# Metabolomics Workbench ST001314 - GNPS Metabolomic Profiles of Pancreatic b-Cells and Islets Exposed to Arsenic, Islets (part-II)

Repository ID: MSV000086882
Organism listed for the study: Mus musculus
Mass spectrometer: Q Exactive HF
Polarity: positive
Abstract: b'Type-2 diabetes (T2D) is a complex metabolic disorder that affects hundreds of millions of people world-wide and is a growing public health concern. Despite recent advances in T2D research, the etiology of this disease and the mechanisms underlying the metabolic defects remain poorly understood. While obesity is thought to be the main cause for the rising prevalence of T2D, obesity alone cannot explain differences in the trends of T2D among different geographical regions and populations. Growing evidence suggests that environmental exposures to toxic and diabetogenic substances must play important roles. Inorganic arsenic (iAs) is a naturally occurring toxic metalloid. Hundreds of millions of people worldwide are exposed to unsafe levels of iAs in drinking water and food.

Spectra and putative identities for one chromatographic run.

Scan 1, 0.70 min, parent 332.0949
- > 25 %: 314.0838 [C11H17NNaO8+ (H2O lost)] 332.0953 [precursor]
- 5–25 %: 176.0316 211.0567 [C8H12NaO5+] 211.9967 226.0682 [C8H13NNaO5+] 252.0840 [C10H15NNaO5+ (CH4O4 lost)] 272.0729 [C9H15NNaO7+ (C2H4O2 lost)] 296.0738
- ≤ 5 %: 80.9476 96.9215 98.9845 143.0317 [C4H8NaO4+] 180.9032 210.0758 [C10H12NO4+] 212.9262 228.0829 230.9358 234.0740 236.0517 244.0794 [C8H15NNaO6+ (C3H4O3 lost)] 254.0644 270.0939 [C10H17NNaO6+ (CH2O3 lost)] 315.0860
-> [M+Na]+ of N-acetylneuraminate (C11H19NO9); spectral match. CC(=O)NC1C(O)CC(O)(C(=O)O)OC1C(O)C(O)CO. Belongs to Organooxygen compounds.

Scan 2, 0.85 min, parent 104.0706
- > 25 %: 58.0654 [C3H8N+ (CH2O2 lost)] 60.0810 [C3H10N+ (CO2 lost)] 72.9372 85.9628 86.9926 87.0440 [C4H7O2+ (NH3 lost)] 90.9475 104.0728
- 5–25 %: 53.0386 55.0544 68.9822 69.0333 [C4H5O+ (H2O + NH3 lost)] 73.0646 86.0601 [C4H8NO+ (H2O lost)] 86.9547 95.0488
-> Likely formula C4H9NO2 ([M+H]+, ion C4H10NO2+).
Structure candidates for C4H9NO2 [M+H]+, most likely first: gamma-Aminobutyric acid, NCCCC(=O)O, p=23% | not listed, p=77%

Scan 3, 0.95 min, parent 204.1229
- > 25 %: 85.0283 [C4H5O2+] 204.1227 [precursor]
- 5–25 %: 60.0809 [C3H10N+] 145.0494 [C6H9O4+ (C3H9N lost)] 154.9403 172.9502 190.9565 190.9961
- ≤ 5 %: 117.0735 136.9314 144.1014 [C7H14NO2+ (C2H4O2 lost)] 186.9631
-> The ion is C9H18NO4+.
Structure candidates, most likely first: Acetylcarnitine, CC(=O)OC(CC(=O)O)C[N+](C)(C)C as [M]+, p=36% | (3-acetyloxy-3-carboxypropyl)-trimethylazanium, CC(=O)OC(CC[N+](C)(C)C)C(=O)[O-] as [M]+, p=4% | not listed, p=60%
